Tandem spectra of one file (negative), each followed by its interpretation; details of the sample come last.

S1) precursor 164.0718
61.9883	4
69.9841	3
72.0091	30	C2H2NO2- (C7H8 lost)
91.0554	2
147.0452	100	C9H7O2- (NH3 lost)
148.0486	5
164.0717	67	C9H10NO2- (precursor)
Interpretation: Composition C9H10NO2-; not identified further. Likely class: Carboxylic acids and derivatives. Estimated probability 1.00. Observed at 2.8 min. Collision energy 30.

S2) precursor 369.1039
59.0137	7	C2H3O2-
61.9883	17
71.0138	6	C3H3O2-
85.0293	6	C4H5O2-
89.0244	10	C3H5O3-
101.0243	20	C4H5O3-
106.0830	4
113.0244	20	C5H5O3-
161.0451	8	C6H9O5-
172.8274	6
173.0025	6
221.0668	47	C8H13O7-
323.0982	100	C12H19O10- (CH2O2 lost)
323.1336	8
324.0182	8
351.3095	5
369.1006	9	C13H21O12- (precursor)
Interpretation: Composition C13H21O12-; not identified further. Estimated probability 1.00. Observed at 1.4 min. Collision energy 30.

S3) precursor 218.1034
71.0138	10	C3H3O2-
71.0501	7	C4H7O- (piece *C(C)(C)CO)
88.0404	100	C3H6NO2-
146.0822	51	C6H12NO3- (piece *NC(=O)C(O)C(C)(C)CO)
157.0770	6
218.1034	37	C9H16NO5- (precursor)
Interpretation: C9H17NO5, seen as [M-H]-; assigned to pantothenic acid, CC(C)(CO)C(O)C(=O)NCCC(=O)O. Likely class: Organooxygen compounds. Estimated probability 0.97. Observed at 1.8 min. Collision energy 30.
Possible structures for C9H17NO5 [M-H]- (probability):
- pantothenic acid, CC(C)(CO)C(O)C(=O)NCCC(=O)O (0.97)
- none of these (0.03)

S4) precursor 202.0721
54.9915	7
59.0139	14	C2H3O2-
71.0134	7	C3H3O2-
73.0294	45	C3H5O2-
83.0140	7	C4H3O2-
84.0453	18	C4H6NO-
100.0168	6
102.0558	35	C4H8NO2-
111.0088	9	C5H3O3- (C3H9NO2 lost)
114.0923	17	C6H12NO- (C2O4 lost)
128.0350	43	C5H6NO3- (C3H6O2 lost)
132.0670	11	C5H10NO3- (C3H2O2 lost)
156.0673	12	C7H10NO3- (CH2O2 lost)
158.0824	28	C7H12NO3- (CO2 lost)
159.0298	8	C6H7O5- (C2H5N lost)
184.0615	18	C8H10NO4- (H2O lost)
202.0724	100	C8H12NO5- (precursor)
Interpretation: Composition C8H12NO5-; not identified further. Likely class: Carboxylic acids and derivatives. Estimated probability 1.00. Observed at 1.3 min. Collision energy 30.

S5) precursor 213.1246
98.0607	5	C5H8NO-
114.0558	45	C5H8NO2- (C5H9NO lost)
184.9007	4
213.1246	100	C10H17N2O3- (precursor)
Interpretation: Likely formula C10H18N2O3 ([M-H]-, ion C10H17N2O3-). Likely class: Carboxylic acids and derivatives. Estimated probability 0.99. Observed at 2.2 min. Collision energy 30.
Possible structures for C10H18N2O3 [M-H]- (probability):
- Valylproline, CC(C)C(N)C(=O)N1CCCC1C(=O)O (0.13)
- 1-(4-amino-2-methylbutanoyl)pyrrolidine-2-carboxylic acid, CC(CCN)C(=O)N1CCCC1C(=O)O (0.09)
- 1-(4-aminopentanoyl)pyrrolidine-2-carboxylic acid, CC(N)CCC(=O)N1CCCC1C(=O)O (0.03)
- none of these (0.75)

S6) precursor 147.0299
57.0347	18	C3H5O- (C2H2O4 lost)
59.0138	5	C2H3O2- (C3H4O3 lost)
61.9884	71
66.0525	4
71.0500	13
73.0294	12	C3H5O2- (C2H2O3 lost)
75.0086	21	C2H3O3- (C3H4O2 lost)
81.9161	3
85.0295	100	C4H5O2- (CH2O3 lost)
87.0088	23	C3H3O3- (C2H4O2 lost)
89.0244	13	C3H5O3- (C2H2O2 lost)
101.0244	47	C4H5O3- (CH2O2 lost)
101.0607	55
102.9487	10
103.0400	57	C4H7O3- (CO2 lost)
129.0192	84	C5H5O4- (H2O lost)
147.0299	39	C5H7O5- (precursor)
Interpretation: Composition C5H7O5-; not identified further. Likely class: Hydroxy acids and derivatives. Estimated probability 1.00. Observed at 1.6 min. Collision energy 30.

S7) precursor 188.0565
58.0297	7	C2H4NO-
59.0137	19	C2H3O2-
72.0455	69	C3H6NO-
73.0295	41	C3H5O2-
88.0403	100	C3H6NO2-
99.9257	19
100.0765	18	C5H10NO- (C2O4 lost)
102.0558	58	C4H8NO2- (C3H2O3 lost)
114.0193	24	C4H4NO3- (C3H6O2 lost)
115.0035	31	C4H3O4- (C3H7NO lost)
115.9210	8
116.9282	17
126.0557	18	C6H8NO2- (CH2O3 lost)
128.0354	37	C5H6NO3- (C2H4O2 lost)
141.8677	13
144.0667	66	C6H10NO3- (CO2 lost)
144.1028	24
146.0460	7	C5H8NO4- (C2H2O lost)
146.0822	30
159.8796	17
170.0462	27	C7H8NO4- (H2O lost)
188.0562	66	C7H10NO5- (precursor)
Interpretation: Composition C7H10NO5-; not identified further. Likely class: Carboxylic acids and derivatives. Estimated probability 1.00. Observed at 1.6 min. Collision energy 30.

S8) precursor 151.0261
56.0119	4
66.0281	4
92.0588	4
108.0200	21	C4H2N3O- (HNCO lost)
110.0714	4
151.0260	100	C5H3N4O2- (precursor)
Interpretation: Composition C5H3N4O2-; not identified further. Estimated probability 1.00. Observed at 1.1 min. Collision energy 30.

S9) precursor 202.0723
72.0453	15	C3H6NO-
73.0294	54	C3H5O2-
88.0406	8	C3H6NO2-
102.0560	76	C4H8NO2-
113.9525	7
114.0924	23	C6H12NO- (C2O4 lost)
115.9315	7
116.9397	11
128.0352	100	C5H6NO3- (C3H6O2 lost)
130.0875	12	C6H12NO2- (C2O3 lost)
140.0713	7	C7H10NO2- (CH2O3 lost)
142.0506	11	C6H8NO3- (C2H4O2 lost)
146.0456	7	C5H8NO4- (C3H4O lost)
158.0827	38	C7H12NO3- (CO2 lost)
184.0619	29	C8H10NO4- (H2O lost)
202.0720	70	C8H12NO5- (precursor)
Interpretation: Composition C8H12NO5-; not identified further. Likely class: Carboxylic acids and derivatives. Estimated probability 1.00. Observed at 2.0 min. Collision energy 30.

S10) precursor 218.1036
71.0138	8	C3H3O2-
71.0500	5	C4H7O- (piece *C(C)(C)CO)
88.0403	100	C3H6NO2-
118.1272	3
146.0611	8	C9H8NO- (H8O4 lost)
146.0822	47	C6H12NO3- (piece *NC(=O)C(O)C(C)(C)CO)
218.1031	42	C9H16NO5- (precursor)
Interpretation: C9H17NO5, seen as [M-H]-; assigned to pantothenic acid, CC(C)(CO)C(O)C(=O)NCCC(=O)O. Likely class: Organooxygen compounds. Estimated probability 0.97. Observed at 2.0 min. Collision energy 30.
Possible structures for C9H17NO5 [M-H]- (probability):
- pantothenic acid, CC(C)(CO)C(O)C(=O)NCCC(=O)O (0.97)
- none of these (0.03)

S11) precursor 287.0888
114.9373	6
155.1055	5
241.0828	100	C10H13N2O5- (CH2O2 lost)
249.8117	7
Interpretation: Composition C11H15N2O7-; not identified further. Estimated probability 0.93. Observed at 2.4 min. Collision energy 30.

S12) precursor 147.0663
57.0345	20	C3H5O- (C3H6O3 lost)
59.0138	4	C2H3O2- (C4H8O2 lost)
61.9883	58
71.0501	8	C4H7O- (C2H4O3 lost)
73.0294	4	C3H5O2- (C3H6O2 lost)
75.0086	7	C2H3O3- (C4H8O lost)
85.0294	86	C4H5O2- (C2H6O2 lost)
85.9675	2
87.0087	26	C3H3O3- (C3H8O lost)
87.0449	3
89.0245	3
101.0242	35	C4H5O3- (C2H6O lost)
101.0607	44	C5H9O2- (CH2O2 lost)
102.9484	7
103.0400	49	C4H7O3- (C2H4O lost)
126.9285	3
128.0736	4
129.0192	85
129.0557	4	C6H9O3- (H2O lost)
130.0228	3
147.0662	100	C6H11O4- (precursor)
Interpretation: Composition C6H11O4-; not identified further. Estimated probability 1.00. Observed at 1.6 min. Collision energy 30.

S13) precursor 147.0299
57.0345	19	C3H5O- (C2H2O4 lost)
61.9884	80
65.0514	4
85.0294	63	C4H5O2- (CH2O3 lost)
87.0088	9	C3H3O3- (C2H4O2 lost)
87.9253	12
101.0243	23	C4H5O3- (CH2O2 lost)
101.0608	5
102.9487	31
103.0397	25	C4H7O3- (CO2 lost)
103.0592	11
129.0193	100	C5H5O4- (H2O lost)
147.0299	29	C5H7O5- (precursor)
Interpretation: Composition C5H7O5-; not identified further. Likely class: Hydroxy acids and derivatives. Estimated probability 1.00. Observed at 1.1 min. Collision energy 30.

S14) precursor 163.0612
59.0138	14	C2H3O2-
61.9884	53
71.0137	17	C3H3O2- (C3H8O3 lost)
72.0090	14
73.0295	86	C3H5O2- (C3H6O3 lost)
83.0140	9	C4H3O2- (C2H8O3 lost)
85.0295	6	C4H5O2- (C2H6O3 lost)
89.0242	9	C3H5O3- (C3H6O2 lost)
99.0449	14	C5H7O2- (CH2O2 + H2O lost)
101.0243	21	C4H5O3- (C2H6O2 lost)
119.0499	9
145.0505	50	C6H9O4- (H2O lost)
147.0449	65
163.0612	100	C6H11O5- (precursor)
Interpretation: Composition C6H11O5-; not identified further. Estimated probability 0.99. Observed at 1.1 min. Collision energy 30.

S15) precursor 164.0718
69.9835	5
72.0091	26	C2H2NO2- (C7H8 lost)
91.0552	3	C7H7- (piece *Cc1ccccc1)
121.0292	8	C7H5O2- (C2H5N lost)
139.0501	3
147.0452	100	C9H7O2- (NH3 lost)
148.0487	3
164.0718	66	C9H10NO2- (precursor)
Interpretation: Phenylalanine, C9H11NO2, [M-H]-, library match (level 2). SMILES NC(Cc1ccccc1)C(=O)O Isomers are not excluded. Compound class: Carboxylic acids and derivatives. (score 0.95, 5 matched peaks). Observed at 1.6 min. Collision energy 30.

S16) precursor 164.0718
61.9883	11
69.9836	6
72.0091	29	C2H2NO2- (C7H8 lost)
108.0201	37
108.0715	4
126.0308	34
147.0451	100	C9H7O2- (NH3 lost)
148.0483	4
154.1894	4
164.0717	72	C9H10NO2- (precursor)
Interpretation: Composition C9H10NO2-; not identified further. Likely class: Carboxylic acids and derivatives. Estimated probability 1.00. Observed at 2.3 min. Collision energy 30.

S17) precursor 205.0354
72.9929	10	C2HO3-
73.0293	10	C3H5O2-
85.0293	7	C4H5O2-
87.0087	8	C3H3O3-
99.0086	7	C4H3O3-
101.0243	9	C4H5O3-
111.0086	100	C5H3O3- (C2H6O4 lost)
112.0120	4
113.0722	4
117.0192	9	C4H5O4- (C3H4O3 lost)
125.0242	7	C6H5O3- (CH4O4 lost)
127.9188	4
143.0348	8	C6H7O4- (CH2O3 lost)
148.0435	8
154.9987	15
157.0504	4
157.0615	17
173.0092	13	C6H5O6- (CH4O lost)
193.2352	4
205.0367	5	C7H9O7- (precursor)
Interpretation: Composition C7H9O7-; not identified further. Likely class: Carboxylic acids and derivatives. Estimated probability 1.00. Observed at 1.6 min. Collision energy 30.

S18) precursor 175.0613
69.0347	7	C4H5O-
81.0280	3
85.0294	40	C4H5O2- (C3H6O3 lost)
87.0087	100	C3H3O3- (C4H8O2 lost)
87.0452	8	C4H7O2- (C3H4O3 lost)
110.8587	4
113.0242	4	C5H5O3- (C2H6O2 lost)
113.0603	7	C6H9O2- (CH2O3 lost)
118.9663	8
146.9612	24
157.0140	33
157.0504	19	C7H9O4- (H2O lost)
172.8744	4
175.0611	40	C7H11O5- (precursor)
Interpretation: Composition C7H11O5-; not identified further. Estimated probability 1.00. Observed at 1.7 min. Collision energy 30.

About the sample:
Mass spectrometer: Thermo Scientific Q Exactive Plus
Repository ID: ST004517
